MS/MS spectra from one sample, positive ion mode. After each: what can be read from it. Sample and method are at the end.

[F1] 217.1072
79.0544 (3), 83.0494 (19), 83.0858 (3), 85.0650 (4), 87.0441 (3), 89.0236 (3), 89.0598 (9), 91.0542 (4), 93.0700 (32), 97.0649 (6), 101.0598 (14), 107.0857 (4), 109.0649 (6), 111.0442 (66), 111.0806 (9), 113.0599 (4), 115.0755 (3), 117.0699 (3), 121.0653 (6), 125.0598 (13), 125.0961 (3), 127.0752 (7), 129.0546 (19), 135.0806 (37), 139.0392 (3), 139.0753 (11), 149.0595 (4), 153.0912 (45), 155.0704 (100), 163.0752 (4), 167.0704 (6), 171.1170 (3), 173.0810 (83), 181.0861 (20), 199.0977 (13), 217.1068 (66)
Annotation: Ion formula probably C10H17O5+. RT 3.4 min.
Fragment ions: 83.0494: C5H7O+ (loss of C5H10O4); 89.0598: C4H9O2+ (loss of C6H8O3); 93.0700: C7H9+ (loss of C3H8O5); 97.0649: C6H9O+ (loss of C4H8O4); 101.0598: C5H9O2+ (loss of C5H8O3); 109.0649: C7H9O+ (loss of C3H8O4); 111.0442: C6H7O2+ (loss of C4H10O3); 111.0806: C7H11O+ (loss of C3H6O4); 121.0653: C8H9O+ (loss of C2H8O4); 125.0598: C7H9O2+ (loss of C3H8O3); 127.0752: C7H11O2+ (loss of C3H6O3); 129.0546: C6H9O3+ (loss of C4H8O2); 135.0806: C9H11O+ (loss of CH6O4); 139.0753: C8H11O2+ (loss of C2H6O3); 149.0595: C9H9O2+ (loss of CH8O3); 153.0912: C9H13O2+ (loss of CH2O2 + H2O); 155.0704: C8H11O3+ (loss of C2H6O2); 167.0704: C9H11O3+ (loss of CH6O2); 173.0810: C8H13O4+ (loss of C2H4O); 181.0861: C10H13O3+ (loss of 2 H2O); 217.1068: C10H17O5+ (precursor)

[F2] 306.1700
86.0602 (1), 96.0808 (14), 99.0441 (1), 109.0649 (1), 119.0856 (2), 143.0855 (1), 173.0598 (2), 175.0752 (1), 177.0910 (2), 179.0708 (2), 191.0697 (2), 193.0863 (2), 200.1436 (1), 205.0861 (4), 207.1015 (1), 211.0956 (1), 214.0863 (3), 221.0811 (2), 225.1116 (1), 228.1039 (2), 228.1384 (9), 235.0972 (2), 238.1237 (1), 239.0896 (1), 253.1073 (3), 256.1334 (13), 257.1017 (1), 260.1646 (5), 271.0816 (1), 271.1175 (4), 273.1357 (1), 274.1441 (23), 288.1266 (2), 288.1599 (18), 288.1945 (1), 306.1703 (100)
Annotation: Likely formula C17H23NO4 ([M+H]+, ion C17H24NO4+). RT 3.5 min.
Fragment ions: 86.0602: C4H8NO+; 96.0808: C6H10N+; 99.0441: C5H7O2+; 109.0649: C7H9O+ (loss of C10H15NO3); 119.0856: C9H11+ (loss of C8H13NO4); 143.0855: C11H11+ (loss of C6H13NO4); 173.0598: C11H9O2+ (loss of C6H15NO2); 175.0752: C11H11O2+ (loss of C6H13NO2); 177.0910: C11H13O2+ (loss of C6H11NO2); 179.0708: C10H11O3+ (loss of C7H13NO); 191.0697: C11H11O3+ (loss of C6H13NO); 193.0863: C11H13O3+ (loss of C6H11NO); 200.1436: C14H18N+ (loss of C3H6O4); 205.0861: C12H13O3+ (loss of C5H11NO); 207.1015: C12H15O3+ (loss of C5H9NO); 221.0811: C12H13O4+ (loss of C5H11N); 225.1116: C12H17O4+ (loss of C5H7N); 228.1384: C15H18NO+ (loss of C2H6O3); 235.0972: C13H15O4+ (loss of C4H9N); 238.1237: C16H16NO+ (loss of CH8O3); 256.1334: C16H18NO2+ (loss of CH6O2); 260.1646: C16H22NO2+ (loss of CH2O2); 274.1441: C16H20NO3+ (loss of CH4O); 288.1599: C17H22NO3+ (loss of H2O); 306.1703: C17H24NO4+ (precursor)

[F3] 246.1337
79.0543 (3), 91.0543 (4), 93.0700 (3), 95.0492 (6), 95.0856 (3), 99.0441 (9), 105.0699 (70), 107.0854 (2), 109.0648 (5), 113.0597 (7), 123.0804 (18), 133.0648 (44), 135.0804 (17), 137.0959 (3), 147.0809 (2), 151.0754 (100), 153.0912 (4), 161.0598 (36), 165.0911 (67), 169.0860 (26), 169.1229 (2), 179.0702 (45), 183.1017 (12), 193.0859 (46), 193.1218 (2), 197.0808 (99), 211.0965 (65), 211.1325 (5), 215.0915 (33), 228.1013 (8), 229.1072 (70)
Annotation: Ion formula C11H20NO5+; adduct and structure open. RT 3.5 min.
Fragment ions: 95.0492: C6H7O+ (loss of C5H13NO4); 99.0441: C5H7O2+ (loss of C6H13NO3); 105.0699: C8H9+ (loss of C3H11NO5); 109.0648: C7H9O+ (loss of C4H11NO4); 113.0597: C6H9O2+ (loss of C5H11NO3); 123.0804: C8H11O+ (loss of C3H9NO4); 133.0648: C9H9O+ (loss of C2H11NO4); 135.0804: C9H11O+ (loss of C2H9NO4); 151.0754: C9H11O2+ (loss of C2H9NO3); 153.0912: C9H13O2+ (loss of C2H7NO3); 161.0598: C10H9O2+ (loss of CH11NO3); 165.0911: C10H13O2+ (loss of CH7NO3); 169.0860: C9H13O3+ (loss of C2H7NO2); 179.0702: C10H11O3+ (loss of CH9NO2); 183.1017: C10H15O3+ (loss of CH5NO2); 193.0859: C11H13O3+ (loss of 2 H2O + NH3); 197.0808: C10H13O4+ (loss of CH7NO); 211.0965: C11H15O4+ (loss of H2O + NH3); 215.0915: C10H15O5+ (loss of CH5N); 229.1072: C11H17O5+ (loss of NH3)

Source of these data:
Source given for the study: Ocean Environmental Samples
Acquired on: Q Exactive
Method: Q Exactive LC-MS
Study: 220420 PlumesBlooms EnvMetabOrbi
Tags: Ocean
